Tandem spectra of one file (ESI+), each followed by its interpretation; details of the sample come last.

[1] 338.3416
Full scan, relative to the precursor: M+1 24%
(55.0545 34) C4H7+; (57.0701 29) C4H9+; (69.0700 31) C5H9+; (71.0859 17) C5H11+; (79.0542 13) C6H7+; (81.0700 14) C6H9+; (83.0856 27) C6H11+; (83.9742 14); (95.0852 15) C7H11+; (97.0647 13) C6H9O+; (97.1014 28) C7H13+; (101.0599 21); (123.0808 13) C8H11O+; (232.2488 13); (303.3059 14); (321.3147 38) C22H41O+; (325.8606 13); (338.3421 100) precursor
-> The ion is C22H44NO+. Observed at 1.2 min. Collision energy 57.

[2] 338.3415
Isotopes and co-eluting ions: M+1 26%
(55.0545 25) C4H7+; (57.0702 22) C4H9+; (64.0940 8); (67.0544 13) C5H7+; (69.0700 21) C5H9+; (71.0856 9) C5H11+; (81.0700 16) C6H9+; (83.0856 23) C6H11+; (93.0699 11) C7H9+; (95.0850 7) C7H11+; (97.1014 12) C7H13+; (103.1346 7); (121.1006 9) C9H13+; (162.8669 8); (207.2078 11); (303.3026 18); (321.3145 17) C22H41O+; (338.3415 100) precursor
-> The ion is C22H44NO+. Observed at 1.1 min. Collision energy 57.

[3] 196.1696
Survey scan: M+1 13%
(53.0387 1) C4H5+; (55.0180 1) C3H3O+; (55.0545 6) C4H7+; (56.0495 1) C3H6N+; (67.0543 6) C5H7+; (69.0699 2) C5H9+; (70.0653 2) C4H8N+; (79.0543 2) C6H7+; (81.0699 6) C6H9+; (83.0854 1) C6H11+; (84.0445 4) C4H6NO+; (84.0807 1) C5H10N+; (91.0542 1) C7H7+; (93.0699 1) C7H9+; (95.0856 4) C7H11+; (119.0855 1) C9H11+; (149.1324 1) C11H17+; (196.1696 100) precursor
-> Likely formula C12H21NO ([M+H]+, ion C12H22NO+). Observed at 1.2 min. Collision energy 57.
Candidates for C12H21NO [M+H]+, with the chance of each: 0.17 5-[(E)-oct-1-enyl]pyrrolidin-2-one, CCCCCCC=CC1CCC(=O)N1 | 0.83 something else

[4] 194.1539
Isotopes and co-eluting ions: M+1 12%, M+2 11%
(55.0545 2) C4H7+; (56.0495 1) C3H6N+; (67.0543 5) C5H7+; (69.0699 1) C5H9+; (70.0651 3) C4H8N+; (79.0543 3) C6H7+; (81.0698 4) C6H9+; (84.0443 1) C4H6NO+; (84.0810 2) C5H10N+; (91.0541 2) C7H7+; (93.0698 2) C7H9+; (95.0489 1) C6H7O+; (95.0853 2) C7H11+; (96.0810 1) C6H10N+; (98.0599 3) C5H8NO+; (105.0699 1) C8H9+; (176.1521 1); (194.1538 100) precursor
-> Likely formula C12H19NO ([M+H]+, ion C12H20NO+). Observed at 1.1 min. Collision energy 57.
Candidates for C12H19NO [M+H]+, with the chance of each: 0.15 1-azatricyclo[7.3.1.05,13]tridecan-2-one, O=C1CCC2CCCC3CCCN1C32 | 0.06 4-methyl-9-azatricyclo[7.3.0.03,5]dodecan-8-one, CC1C2CCC(=O)N3CCCC3CC12 | 0.05 C=CCC1CCCC(=O)N2CCCC12 | 0.74 something else

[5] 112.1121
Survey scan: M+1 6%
(55.0544 9) C4H7+; (67.0544 25) C5H7+; (93.0699 4); (95.0855 84) C7H11+; (112.1121 100) precursor
-> The ion is C7H14N+. Observed at 1.3 min. Collision energy 57.

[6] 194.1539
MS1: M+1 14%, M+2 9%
(55.0180 1) C3H3O+; (55.0544 1) C4H7+; (56.0497 1) C3H6N+; (67.0543 4) C5H7+; (69.0699 1) C5H9+; (70.0652 4) C4H8N+; (79.0542 3) C6H7+; (81.0698 3) C6H9+; (84.0446 2) C4H6NO+; (84.0808 2) C5H10N+; (91.0541 2) C7H7+; (93.0698 2) C7H9+; (95.0490 1) C6H7O+; (95.0853 2) C7H11+; (98.0601 2) C5H8NO+; (107.0856 1) C8H11+; (176.1433 1) C12H18N+; (194.1539 100) precursor
-> Likely formula C12H19NO ([M+H]+, ion C12H20NO+). Observed at 1.3 min. Collision energy 57.
Candidates for C12H19NO [M+H]+, with the chance of each: 0.15 1-azatricyclo[7.3.1.05,13]tridecan-2-one, O=C1CCC2CCCC3CCCN1C32 | 0.06 4-methyl-9-azatricyclo[7.3.0.03,5]dodecan-8-one, CC1C2CCC(=O)N3CCCC3CC12 | 0.05 C=CCC1CCCC(=O)N2CCCC12 | 0.74 something else

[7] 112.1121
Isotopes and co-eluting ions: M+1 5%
(55.0545 10) C4H7+; (67.0543 29) C5H7+; (82.0652 3); (93.0699 6); (95.0856 97) C7H11+; (112.1121 100) precursor
-> The ion is C7H14N+. Observed at 1.1 min. Collision energy 57.

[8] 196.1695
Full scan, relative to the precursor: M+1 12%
(53.0388 1) C4H5+; (55.0181 1) C3H3O+; (55.0545 6) C4H7+; (56.0497 1) C3H6N+; (67.0543 6) C5H7+; (69.0700 2) C5H9+; (70.0651 1) C4H8N+; (79.0544 2) C6H7+; (81.0699 5) C6H9+; (83.0854 1) C6H11+; (84.0444 4) C4H6NO+; (84.0807 1) C5H10N+; (91.0540 1) C7H7+; (93.0699 1) C7H9+; (95.0855 4) C7H11+; (119.0853 1) C9H11+; (149.1323 1) C11H17+; (196.1696 100) precursor
-> Likely formula C12H21NO ([M+H]+, ion C12H22NO+). Observed at 1.1 min. Collision energy 57.
Candidates for C12H21NO [M+H]+, with the chance of each: 0.16 5-[(E)-oct-1-enyl]pyrrolidin-2-one, CCCCCCC=CC1CCC(=O)N1 | 0.84 something else

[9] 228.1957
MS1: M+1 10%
(55.0545 62) C4H7+; (67.0543 73) C5H7+; (69.0699 24) C5H9+; (71.0492 13) C4H7O+; (79.0544 15) C6H7+; (81.0699 67) C6H9+; (83.0853 32) C6H11+; (93.0700 15) C7H9+; (95.0493 19) C6H7O+; (95.0856 100) C7H11+; (97.1014 18) C7H13+; (109.1012 52) C8H13+; (141.0006 16); (170.0275 11); (175.1476 56) C13H19+; (193.1590 39) C13H21O+; (211.1680 22); (228.1956 26) precursor
-> The ion is C13H26NO2+. Observed at 1.1 min. Collision energy 57.

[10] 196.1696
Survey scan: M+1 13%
(55.0180 1) C3H3O+; (55.0545 7) C4H7+; (56.0497 1) C3H6N+; (67.0543 7) C5H7+; (69.0700 3) C5H9+; (70.0654 1) C4H8N+; (79.0543 3) C6H7+; (81.0699 6) C6H9+; (83.0855 1) C6H11+; (84.0444 4) C4H6NO+; (84.0807 1) C5H10N+; (91.0543 2) C7H7+; (93.0702 2) C7H9+; (95.0855 5) C7H11+; (97.0649 1) C6H9O+; (149.1323 1) C11H17+; (178.1583 1) C12H20N+; (196.1696 100) precursor
-> Likely formula C12H21NO ([M+H]+, ion C12H22NO+). Observed at 1.2 min. Collision energy 57.
Candidates for C12H21NO [M+H]+, with the chance of each: 0.16 5-[(E)-oct-1-enyl]pyrrolidin-2-one, CCCCCCC=CC1CCC(=O)N1 | 0.84 something else

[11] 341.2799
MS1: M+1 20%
(55.0544 30) C4H7+; (57.0701 5) C4H9+; (69.0698 10) C5H9+; (81.0696 10) C6H9+; (83.0854 17) C6H11+; (93.0702 5) C7H9+; (95.0855 5) C7H11+; (97.1011 7) C7H13+; (100.1120 35) C6H14N+; (163.1483 5) C12H19+; (198.1853 70) C12H24NO+; (216.1958 100) C12H26NO2+; (220.0239 6); (323.2697 24) C19H35N2O2+; (341.2787 64) precursor
-> CUDA (internal standard), C19H36N2O3, [M+H]+, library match (level 2). SMILES O=C(O)CCCCCCCCCCCN=C(O)NC1CCCCC1 Chain, branch and double-bond positions are not determined. Class: Lipids and lipid-like molecules > Fatty Acyls. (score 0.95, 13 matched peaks). Observed at 1.2 min. Collision energy 57.

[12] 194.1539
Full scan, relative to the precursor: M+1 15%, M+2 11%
(55.0180 1) C3H3O+; (55.0544 1) C4H7+; (56.0496 2) C3H6N+; (67.0544 4) C5H7+; (69.0699 1) C5H9+; (70.0650 3) C4H8N+; (79.0541 3) C6H7+; (81.0699 3) C6H9+; (82.0651 1) C5H8N+; (84.0444 2) C4H6NO+; (84.0807 2) C5H10N+; (91.0540 1) C7H7+; (93.0699 2) C7H9+; (95.0489 1) C6H7O+; (95.0855 2) C7H11+; (98.0601 3) C5H8NO+; (138.0909 1) C8H12NO+; (194.1539 100) precursor
-> Likely formula C12H19NO ([M+H]+, ion C12H20NO+). Observed at 1.4 min. Collision energy 57.
Candidates for C12H19NO [M+H]+, with the chance of each: 0.15 1-azatricyclo[7.3.1.05,13]tridecan-2-one, O=C1CCC2CCCC3CCCN1C32 | 0.06 4-methyl-9-azatricyclo[7.3.0.03,5]dodecan-8-one, CC1C2CCC(=O)N3CCCC3CC12 | 0.05 C=CCC1CCCC(=O)N2CCCC12 | 0.74 something else

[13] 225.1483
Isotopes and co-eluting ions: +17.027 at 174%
(55.0545 50) C4H7+; (57.0700 44) C4H9+; (67.0542 91) C5H7+; (81.0698 100) C6H9+; (91.0535 58) C7H7+; (93.0702 39) C7H9+; (121.1013 47) C9H13+; (178.9551 54); (201.9733 83); (203.0916 41); (207.1370 65) C13H19O2+; (218.0214 41); (225.1475 60) precursor
-> The ion is C13H21O3+. Observed at 1.1 min. Collision energy 57.
Candidates for C13H20O3 [M+H]+, with the chance of each: 0.21 Methyl jasmonate, CCC=CCC1C(=O)CCC1CC(=O)OC | 0.79 something else

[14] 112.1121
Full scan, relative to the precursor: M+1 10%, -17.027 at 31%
(55.0544 11) C4H7+; (67.0544 26) C5H7+; (93.0700 4); (95.0855 89) C7H11+; (112.1121 100) precursor
-> The ion is C7H14N+. Observed at 1.1 min. Collision energy 57.

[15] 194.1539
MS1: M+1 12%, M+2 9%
(55.0546 2) C4H7+; (56.0496 1) C3H6N+; (59.0491 1) C3H7O+; (67.0545 3) C5H7+; (69.0700 1) C5H9+; (70.0652 2) C4H8N+; (79.0544 2) C6H7+; (81.0700 3) C6H9+; (84.0441 2) C4H6NO+; (84.0807 2) C5H10N+; (91.0543 2) C7H7+; (93.0699 2) C7H9+; (95.0490 1) C6H7O+; (95.0857 1) C7H11+; (98.0598 3) C5H8NO+; (98.0963 1) C6H12N+; (138.0916 1) C8H12NO+; (194.1540 100) precursor
-> Likely formula C12H19NO ([M+H]+, ion C12H20NO+). Observed at 1.1 min. Collision energy 57.
Candidates for C12H19NO [M+H]+, with the chance of each: 0.15 1-azatricyclo[7.3.1.05,13]tridecan-2-one, O=C1CCC2CCCC3CCCN1C32 | 0.06 4-methyl-9-azatricyclo[7.3.0.03,5]dodecan-8-one, CC1C2CCC(=O)N3CCCC3CC12 | 0.05 C=CCC1CCCC(=O)N2CCCC12 | 0.74 something else

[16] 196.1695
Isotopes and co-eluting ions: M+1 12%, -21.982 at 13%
(55.0180 1) C3H3O+; (55.0544 4) C4H7+; (56.0495 1) C3H6N+; (67.0543 4) C5H7+; (69.0701 2) C5H9+; (70.0653 1) C4H8N+; (79.0542 2) C6H7+; (81.0699 4) C6H9+; (83.0851 1) C6H11+; (84.0444 3) C4H6NO+; (84.0806 1) C5H10N+; (91.0543 1) C7H7+; (93.0698 1) C7H9+; (95.0855 3) C7H11+; (161.1329 1) C12H17+; (196.1695 100) precursor
-> Likely formula C12H21NO ([M+H]+, ion C12H22NO+). Observed at 1.0 min. Collision energy 57.
Candidates for C12H21NO [M+H]+, with the chance of each: 0.17 5-[(E)-oct-1-enyl]pyrrolidin-2-one, CCCCCCC=CC1CCC(=O)N1 | 0.83 something else

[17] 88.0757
(60.0810 4) C3H10N+; (70.0652 30) C4H8N+; (71.0855 4); (72.9976 3); (88.0757 100) precursor
-> Likely formula C4H9NO ([M+H]+, ion C4H10NO+). Observed at 1.5 min. Collision energy 57.
Candidates for C4H9NO [M+H]+, with the chance of each: 0.14 Morpholine, C1COCCN1 | 0.08 2-(1-Aziridinyl)ethanol, OCCN1CC1 | 0.05 Isobutyramide, CC(C)C(N)=O | 0.73 something else

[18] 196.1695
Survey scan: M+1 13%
(55.0545 7) C4H7+; (56.0497 1) C3H6N+; (67.0544 6) C5H7+; (69.0699 3) C5H9+; (70.0651 2) C4H8N+; (79.0542 3) C6H7+; (81.0699 5) C6H9+; (83.0857 1) C6H11+; (84.0444 4) C4H6NO+; (84.0807 1) C5H10N+; (91.0543 1) C7H7+; (93.0700 1) C7H9+; (95.0855 4) C7H11+; (97.0648 1) C6H9O+; (119.0852 1) C9H11+; (149.1322 1) C11H17+; (178.1589 1) C12H20N+; (196.1696 100) precursor
-> Likely formula C12H21NO ([M+H]+, ion C12H22NO+). Observed at 1.3 min. Collision energy 57.
Candidates for C12H21NO [M+H]+, with the chance of each: 0.16 5-[(E)-oct-1-enyl]pyrrolidin-2-one, CCCCCCC=CC1CCC(=O)N1 | 0.84 something else

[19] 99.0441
(56.0053 32); (57.0338 33) C3H5O+; (71.0491 45) C4H7O+; (90.9175 30); (99.0441 100) precursor
-> The ion is C5H7O2+. Observed at 1.1 min. Collision energy 57.
Candidates, with the chance of each: 0.13 1-methyl-2-oxocyclopropane-1-carbaldehyde, CC1(C=O)CC1=O as [M+H]+ | 0.06 3-ethenyl-3-methyloxiran-2-one, C=CC1(C)OC1=O as [M+H]+ | 0.04 Levulinic acid, CC(=O)CCC(=O)O as [M+H-H2O]+ | 0.77 something else

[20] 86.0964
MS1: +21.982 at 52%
(57.0575 14); (58.0653 16) C3H8N+; (69.0701 22) C5H9+; (86.0963 100) precursor
-> The ion is C5H12N+. Observed at 1.2 min. Collision energy 57.

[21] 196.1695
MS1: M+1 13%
(55.0180 1) C3H3O+; (55.0545 5) C4H7+; (56.0496 1) C3H6N+; (67.0544 6) C5H7+; (69.0700 2) C5H9+; (70.0653 1) C4H8N+; (79.0544 2) C6H7+; (81.0699 5) C6H9+; (83.0853 1) C6H11+; (84.0445 4) C4H6NO+; (84.0809 1) C5H10N+; (91.0542 1) C7H7+; (93.0700 1) C7H9+; (95.0856 5) C7H11+; (98.0960 1) C6H12N+; (119.0854 1) C9H11+; (178.1588 1) C12H20N+; (196.1696 100) precursor
-> Likely formula C12H21NO ([M+H]+, ion C12H22NO+). Observed at 1.5 min. Collision energy 57.
Candidates for C12H21NO [M+H]+, with the chance of each: 0.16 5-[(E)-oct-1-enyl]pyrrolidin-2-one, CCCCCCC=CC1CCC(=O)N1 | 0.84 something else

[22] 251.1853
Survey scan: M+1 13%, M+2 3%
(57.0338 6) C3H5O+; (59.0494 100) C3H7O+; (98.9842 14); (117.0911 22) C6H13O2+; (251.1857 5) precursor
-> The ion is C12H27O5+. Class: Organooxygen compounds. Observed at 1.2 min. Collision energy 57.

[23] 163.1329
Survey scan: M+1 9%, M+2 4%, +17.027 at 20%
(55.0545 47) C4H7+; (57.0338 11) C3H5O+; (57.0701 100) C4H9+; (59.0491 9) C3H7O+; (67.0541 18) C5H7+; (68.0249 9); (79.0544 21) C6H7+; (81.0700 20) C6H9+; (83.0856 14) C6H11+; (89.0599 66) C4H9O2+; (91.0541 11); (93.0699 23) C7H9+; (95.0854 15) C7H11+; (101.0599 48) C5H9O2+; (105.0339 15); (107.0704 18) C4H11O3+; (107.0858 26); (121.1010 26)
-> Likely formula C8H18O3 ([M+H]+, ion C8H19O3+). Class: Organooxygen compounds. Observed at 1.2 min. Collision energy 57.

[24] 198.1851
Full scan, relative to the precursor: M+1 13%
(55.0181 1) C3H3O+; (55.0545 6) C4H7+; (57.0701 2) C4H9+; (67.0543 1) C5H7+; (69.0700 4) C5H9+; (71.0856 1) C5H11+; (72.0444 1) C3H6NO+; (79.0544 1) C6H7+; (81.0699 1) C6H9+; (83.0856 3) C6H11+; (86.0601 1) C4H8NO+; (93.0700 1) C7H9+; (95.0856 1) C7H11+; (97.0648 1) C6H9O+; (97.1011 2) C7H13+; (100.0760 1) C5H10NO+; (198.1855 100) precursor
-> The ion is C12H24NO+. Observed at 1.4 min. Collision energy 57.
Candidates, with the chance of each: 0.46 Azacyclotridecan-2-one, O=C1CCCCCCCCCCCN1 as [M+H]+ | 0.03 5-aminododecanoic acid, CCCCCCCC(N)CCCC(=O)O as [M+H-H2O]+ | 0.51 something else

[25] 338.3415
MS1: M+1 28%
(55.0546 26) C4H7+; (57.0702 24) C4H9+; (67.0545 11) C5H7+; (69.0701 28) C5H9+; (83.0852 12) C6H11+; (95.0856 13) C7H11+; (97.1012 18) C7H13+; (149.1326 12) C11H17+; (154.1272 12); (284.0547 11); (321.3170 23); (338.3420 100) precursor
-> The ion is C22H44NO+. Observed at 1.3 min. Collision energy 57.

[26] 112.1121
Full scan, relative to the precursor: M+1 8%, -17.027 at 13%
(55.0545 9) C4H7+; (67.0543 27) C5H7+; (93.0699 4); (95.0855 93) C7H11+; (112.1121 100) precursor
-> The ion is C7H14N+. Observed at 1.2 min. Collision energy 57.

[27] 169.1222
(55.0545 26) C4H7+; (67.0542 45) C5H7+; (73.0854 11); (79.0543 60) C6H7+; (81.0699 100) C6H9+; (83.9837 13); (99.0439 18) C5H7O2+; (107.0859 22) C8H11+; (109.0647 78) C7H9O+; (109.1005 14) C8H13+; (122.1295 17); (123.0804 52) C8H11O+; (123.1165 20) C9H15+; (124.1121 66)
-> The ion is C10H17O2+. Observed at 1.1 min. Collision energy 57.

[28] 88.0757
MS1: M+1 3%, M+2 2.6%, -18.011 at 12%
(53.0387 4) C4H5+; (56.0495 2); (60.0558 4); (70.0652 78) C4H8N+; (71.0491 10) C4H7O+; (72.9981 10); (88.0757 100) precursor
-> The ion is C4H10NO+. Observed at 1.0 min. Collision energy 57.

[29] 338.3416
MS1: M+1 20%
(55.0544 38) C4H7+; (57.0701 21) C4H9+; (67.0541 16) C5H7+; (69.0698 32) C5H9+; (81.0696 22) C6H9+; (83.0851 17) C6H11+; (83.9764 11); (111.1172 10) C8H15+; (303.3045 23) C22H39+; (321.3157 32) C22H41O+; (338.3422 100) precursor
-> The ion is C22H44NO+. Class: Fatty Acyls. Observed at 1.2 min. Collision energy 57.

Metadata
MS platform: Thermo Q Exactive HF hybrid Orbitrap
Study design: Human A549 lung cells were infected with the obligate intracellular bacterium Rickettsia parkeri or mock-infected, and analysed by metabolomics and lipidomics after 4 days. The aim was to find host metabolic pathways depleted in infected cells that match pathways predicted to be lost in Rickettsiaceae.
Run type: blank
Data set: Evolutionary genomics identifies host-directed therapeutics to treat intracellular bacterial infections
